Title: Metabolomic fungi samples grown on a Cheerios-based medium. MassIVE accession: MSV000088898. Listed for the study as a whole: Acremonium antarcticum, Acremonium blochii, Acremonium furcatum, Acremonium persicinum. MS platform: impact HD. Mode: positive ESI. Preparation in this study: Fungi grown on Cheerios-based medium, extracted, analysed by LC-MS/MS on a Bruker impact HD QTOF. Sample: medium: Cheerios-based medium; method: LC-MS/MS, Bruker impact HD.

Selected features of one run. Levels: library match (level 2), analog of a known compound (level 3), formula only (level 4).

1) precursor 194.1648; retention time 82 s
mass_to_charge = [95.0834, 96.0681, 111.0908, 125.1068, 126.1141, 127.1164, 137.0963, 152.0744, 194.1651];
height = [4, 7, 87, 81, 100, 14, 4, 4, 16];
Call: Composition C11H20N3+; not identified further. Confidence 0.99.

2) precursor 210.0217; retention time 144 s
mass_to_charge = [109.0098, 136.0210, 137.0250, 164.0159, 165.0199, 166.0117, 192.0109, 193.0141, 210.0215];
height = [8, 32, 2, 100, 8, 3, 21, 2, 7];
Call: Ion C9H8NO3S+, likely [M+H]+ of C9H7NO3S; structure open. Confidence 1.00.
Structure candidates for C9H7NO3S [M+H]+, most likely first: 0.17 2-(2-oxo-1,3-benzothiazol-3-yl)acetic acid, O=C(O)Cn1c(=O)sc2ccccc21 | 0.09 2-(2-thiophen-2-yl-1,3-oxazol-4-yl)acetic acid, O=C(O)Cc1coc(-c2cccs2)n1 | 0.74 other

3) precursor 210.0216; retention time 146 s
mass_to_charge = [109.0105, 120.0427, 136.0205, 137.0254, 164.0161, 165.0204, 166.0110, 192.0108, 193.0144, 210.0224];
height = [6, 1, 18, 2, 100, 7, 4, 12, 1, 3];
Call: Ion C9H8NO3S+, likely [M+H]+ of C9H7NO3S; structure open. Confidence 1.00.
Structure candidates for C9H7NO3S [M+H]+, most likely first: 0.17 2-(2-oxo-1,3-benzothiazol-3-yl)acetic acid, O=C(O)Cn1c(=O)sc2ccccc21 | 0.09 2-(2-thiophen-2-yl-1,3-oxazol-4-yl)acetic acid, O=C(O)Cc1coc(-c2cccs2)n1 | 0.74 other

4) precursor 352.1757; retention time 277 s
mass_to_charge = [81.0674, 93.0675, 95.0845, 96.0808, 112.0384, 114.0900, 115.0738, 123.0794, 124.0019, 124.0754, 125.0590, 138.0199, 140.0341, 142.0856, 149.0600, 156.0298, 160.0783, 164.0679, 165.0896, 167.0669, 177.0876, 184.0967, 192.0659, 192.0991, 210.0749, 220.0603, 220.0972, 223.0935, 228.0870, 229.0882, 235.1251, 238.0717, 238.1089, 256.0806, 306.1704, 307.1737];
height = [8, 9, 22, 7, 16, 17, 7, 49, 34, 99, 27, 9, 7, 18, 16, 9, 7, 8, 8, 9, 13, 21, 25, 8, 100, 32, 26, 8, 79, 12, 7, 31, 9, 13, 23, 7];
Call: Ion C18H26NO6+, likely [M+H]+ of C18H25NO6; structure open. Confidence 0.95.
Structure candidates for C18H25NO6 [M+H]+, most likely first: 0.49 Demethyl-harzianic acid, CCCC=CC=CC(O)=C1C(=O)NC(CC(O)(C(=O)O)C(C)C)C1=O | 0.51 other

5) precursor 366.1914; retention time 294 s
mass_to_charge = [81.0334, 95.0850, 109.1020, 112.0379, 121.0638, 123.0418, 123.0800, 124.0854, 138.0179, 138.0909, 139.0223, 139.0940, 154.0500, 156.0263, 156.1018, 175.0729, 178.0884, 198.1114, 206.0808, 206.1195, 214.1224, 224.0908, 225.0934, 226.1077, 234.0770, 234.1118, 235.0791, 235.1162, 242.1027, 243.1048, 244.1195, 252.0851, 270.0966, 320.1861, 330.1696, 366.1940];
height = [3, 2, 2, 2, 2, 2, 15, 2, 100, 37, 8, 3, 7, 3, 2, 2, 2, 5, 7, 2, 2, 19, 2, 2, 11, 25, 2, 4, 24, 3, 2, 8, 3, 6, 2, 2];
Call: Ion C19H28NO6+, likely [M+H]+ of C19H27NO6; structure open. Confidence 0.94.
Structure candidates for C19H27NO6 [M+H]+, most likely first: 0.45 Harzianic acid, CCCC=CC=CC(O)=C1C(=O)C(CC(O)(C(=O)O)C(C)C)N(C)C1=O | 0.55 other

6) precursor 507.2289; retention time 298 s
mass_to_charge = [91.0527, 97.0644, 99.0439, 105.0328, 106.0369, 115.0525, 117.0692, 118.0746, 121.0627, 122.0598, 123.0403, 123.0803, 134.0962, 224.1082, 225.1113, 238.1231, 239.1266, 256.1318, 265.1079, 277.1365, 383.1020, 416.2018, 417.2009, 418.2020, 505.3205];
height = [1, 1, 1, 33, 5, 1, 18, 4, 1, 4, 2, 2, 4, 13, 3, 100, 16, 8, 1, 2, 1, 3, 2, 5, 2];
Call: C32H30N2O4, seen as [M+H]+. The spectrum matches Asperphenamate, c1ccc(CC(COC(=O)C(Cc2ccccc2)NC(=O)c2ccccc2)NC(=O)c2ccccc2)cc1 (MSI level 2). Belongs to Carboxylic acids and derivatives.

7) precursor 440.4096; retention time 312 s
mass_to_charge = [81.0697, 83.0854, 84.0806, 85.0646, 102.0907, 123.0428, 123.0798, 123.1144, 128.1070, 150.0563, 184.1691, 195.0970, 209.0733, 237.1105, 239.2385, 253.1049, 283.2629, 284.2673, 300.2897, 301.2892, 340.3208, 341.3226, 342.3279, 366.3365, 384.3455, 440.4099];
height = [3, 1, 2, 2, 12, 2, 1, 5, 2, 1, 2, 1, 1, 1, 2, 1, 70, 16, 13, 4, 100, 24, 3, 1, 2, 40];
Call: Ion C27H54NO3+, likely [M+H]+ of C27H53NO3; structure open. Likely class: Fatty Acyls. Confidence 0.97.
Structure candidates for C27H53NO3 [M+H]+, most likely first: 0.21 CCCCCCCCCCCCCCCC(=O)OCCN1C(C)(C)CC(O)CC1(C)C (in silico) | 0.79 other

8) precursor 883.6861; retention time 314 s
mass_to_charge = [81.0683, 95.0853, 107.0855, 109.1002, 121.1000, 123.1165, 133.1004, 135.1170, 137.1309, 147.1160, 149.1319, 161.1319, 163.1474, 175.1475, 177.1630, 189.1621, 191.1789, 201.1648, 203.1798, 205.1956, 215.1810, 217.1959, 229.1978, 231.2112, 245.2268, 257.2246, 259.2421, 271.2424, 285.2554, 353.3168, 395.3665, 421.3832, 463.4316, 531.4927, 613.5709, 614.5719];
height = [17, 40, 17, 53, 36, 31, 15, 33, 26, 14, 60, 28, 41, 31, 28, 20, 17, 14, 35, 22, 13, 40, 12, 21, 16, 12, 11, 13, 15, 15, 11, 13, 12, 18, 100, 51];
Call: Ion C51H95O11+, likely [M+H]+ of C51H94O11; structure open. Likely class: Prenol lipids. Confidence 0.83.

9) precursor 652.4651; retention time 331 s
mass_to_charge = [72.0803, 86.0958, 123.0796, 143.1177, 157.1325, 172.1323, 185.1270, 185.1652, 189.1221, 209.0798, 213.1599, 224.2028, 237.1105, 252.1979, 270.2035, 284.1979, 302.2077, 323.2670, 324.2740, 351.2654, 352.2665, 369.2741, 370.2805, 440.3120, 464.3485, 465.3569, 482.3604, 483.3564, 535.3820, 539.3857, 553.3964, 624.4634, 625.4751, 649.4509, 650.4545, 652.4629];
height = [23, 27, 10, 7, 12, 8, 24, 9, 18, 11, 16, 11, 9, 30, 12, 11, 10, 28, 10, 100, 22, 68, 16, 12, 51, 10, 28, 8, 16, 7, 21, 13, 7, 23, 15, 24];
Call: Ion C34H62N5O7+, likely [M+H]+ of C34H61N5O7; structure open. Confidence 0.92.
Structure candidates for C34H61N5O7 [M+H]+, most likely first: 0.14 Scopularide I, CCCCCCCCC(C)C1CC(=O)NCC(=O)NC(C(C)C)C(=O)NC(CC(C)C)C(=O)NC(C)C(=O)NC(C(C)C)C(=O)O1 | 0.86 other

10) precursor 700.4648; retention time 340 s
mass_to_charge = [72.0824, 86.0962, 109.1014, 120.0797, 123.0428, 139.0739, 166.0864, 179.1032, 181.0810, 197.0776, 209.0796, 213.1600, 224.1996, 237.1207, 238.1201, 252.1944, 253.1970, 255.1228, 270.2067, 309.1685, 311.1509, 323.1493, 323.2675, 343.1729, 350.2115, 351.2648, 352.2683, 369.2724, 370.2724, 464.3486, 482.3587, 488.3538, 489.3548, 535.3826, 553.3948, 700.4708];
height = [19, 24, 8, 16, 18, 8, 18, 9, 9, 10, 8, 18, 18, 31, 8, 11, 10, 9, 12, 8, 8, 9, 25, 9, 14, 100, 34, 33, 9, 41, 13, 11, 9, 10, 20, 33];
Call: Ion C38H62N5O7+, likely [M+H]+ of C38H61N5O7; structure open. Confidence 0.97.

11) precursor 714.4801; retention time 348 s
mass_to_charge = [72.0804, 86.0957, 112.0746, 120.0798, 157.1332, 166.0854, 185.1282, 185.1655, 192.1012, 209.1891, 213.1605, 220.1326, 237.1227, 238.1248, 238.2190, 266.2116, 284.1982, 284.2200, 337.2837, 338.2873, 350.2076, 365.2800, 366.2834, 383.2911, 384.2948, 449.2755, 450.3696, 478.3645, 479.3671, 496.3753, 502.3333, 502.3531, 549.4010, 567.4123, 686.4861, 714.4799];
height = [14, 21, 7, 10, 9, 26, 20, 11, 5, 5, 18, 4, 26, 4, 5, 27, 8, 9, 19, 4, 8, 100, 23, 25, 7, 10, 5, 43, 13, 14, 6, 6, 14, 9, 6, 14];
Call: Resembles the [M+H]+ spectrum of Scopularide b (CCCCCCCCC(C)C1CC(=O)NCC(=O)NC(C(C)C)C(=O)NC(CC(C)C)C(=O)NC(C)C(=O)NC(Cc2ccccc2)C(=O)O1, m/z 700.4644); the precursor differs by +CH2. So [M+H]+ of C39H63N5O7. Treat the relationship as a lead only.

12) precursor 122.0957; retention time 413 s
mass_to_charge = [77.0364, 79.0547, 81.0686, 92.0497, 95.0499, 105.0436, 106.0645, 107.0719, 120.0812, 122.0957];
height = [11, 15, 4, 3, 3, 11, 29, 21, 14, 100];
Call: Ion C8H12N+, likely [M+H]+ of C8H11N; structure open. Confidence 0.89.
Structure candidates for C8H11N [M+H]+, most likely first: 0.21 2,4,6-Trimethylpyridine, Cc1cc(C)nc(C)c1 | 0.04 3,5-Xylidine, Cc1cc(C)cc(N)c1 | 0.03 2,3-Xylidine, Cc1cccc(N)c1C | 0.03 2,4-Dimethylaniline, Cc1ccc(N)c(C)c1 | 0.69 other

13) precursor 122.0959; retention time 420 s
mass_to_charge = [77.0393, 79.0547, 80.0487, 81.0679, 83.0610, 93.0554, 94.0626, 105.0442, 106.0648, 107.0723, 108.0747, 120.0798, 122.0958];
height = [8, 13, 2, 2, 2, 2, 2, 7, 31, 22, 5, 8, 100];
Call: Ion C8H12N+, likely [M+H]+ of C8H11N; structure open. Confidence 0.89.
Structure candidates for C8H11N [M+H]+, most likely first: 0.21 2,4,6-Trimethylpyridine, Cc1cc(C)nc(C)c1 | 0.04 3,5-Xylidine, Cc1cc(C)cc(N)c1 | 0.03 2,3-Xylidine, Cc1cccc(N)c1C | 0.03 2,4-Dimethylaniline, Cc1ccc(N)c(C)c1 | 0.69 other

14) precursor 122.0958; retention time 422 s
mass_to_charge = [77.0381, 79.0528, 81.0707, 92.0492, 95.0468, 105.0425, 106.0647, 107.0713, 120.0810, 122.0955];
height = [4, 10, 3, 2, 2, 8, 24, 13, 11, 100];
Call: Ion C8H12N+, likely [M+H]+ of C8H11N; structure open. Confidence 0.89.
Structure candidates for C8H11N [M+H]+, most likely first: 0.21 2,4,6-Trimethylpyridine, Cc1cc(C)nc(C)c1 | 0.04 3,5-Xylidine, Cc1cc(C)cc(N)c1 | 0.03 2,3-Xylidine, Cc1cccc(N)c1C | 0.03 2,4-Dimethylaniline, Cc1ccc(N)c(C)c1 | 0.69 other

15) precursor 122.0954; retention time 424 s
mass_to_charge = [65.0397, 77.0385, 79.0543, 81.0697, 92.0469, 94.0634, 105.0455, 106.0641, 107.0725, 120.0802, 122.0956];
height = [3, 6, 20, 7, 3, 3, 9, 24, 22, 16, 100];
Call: Composition C8H12N+; not identified further. Confidence 0.92.

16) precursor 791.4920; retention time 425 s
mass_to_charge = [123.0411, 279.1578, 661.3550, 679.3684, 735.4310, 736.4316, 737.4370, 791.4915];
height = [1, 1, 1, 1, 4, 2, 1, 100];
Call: No confident match or formula.

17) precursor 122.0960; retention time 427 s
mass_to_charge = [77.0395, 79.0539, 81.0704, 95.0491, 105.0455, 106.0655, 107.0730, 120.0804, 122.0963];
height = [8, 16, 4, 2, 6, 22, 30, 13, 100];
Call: Ion C8H12N+, likely [M+H]+ of C8H11N; structure open. Confidence 0.89.
Structure candidates for C8H11N [M+H]+, most likely first: 0.21 2,4,6-Trimethylpyridine, Cc1cc(C)nc(C)c1 | 0.04 3,5-Xylidine, Cc1cc(C)cc(N)c1 | 0.03 2,3-Xylidine, Cc1cccc(N)c1C | 0.03 2,4-Dimethylaniline, Cc1ccc(N)c(C)c1 | 0.69 other

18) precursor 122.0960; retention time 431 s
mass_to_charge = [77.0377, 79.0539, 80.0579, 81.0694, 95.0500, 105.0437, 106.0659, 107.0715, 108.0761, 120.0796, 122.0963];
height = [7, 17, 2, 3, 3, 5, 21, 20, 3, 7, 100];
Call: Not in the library, but it fragments like 3,5-Dimethylpyridine (Cc1cncc(C)c1) offset by +14.0157 = +CH2. Likely C8H11N, observed as [M+H]+. Probably one more CH2 (methylated form or homolog); the site is not known. The formula is firmer than the structure.
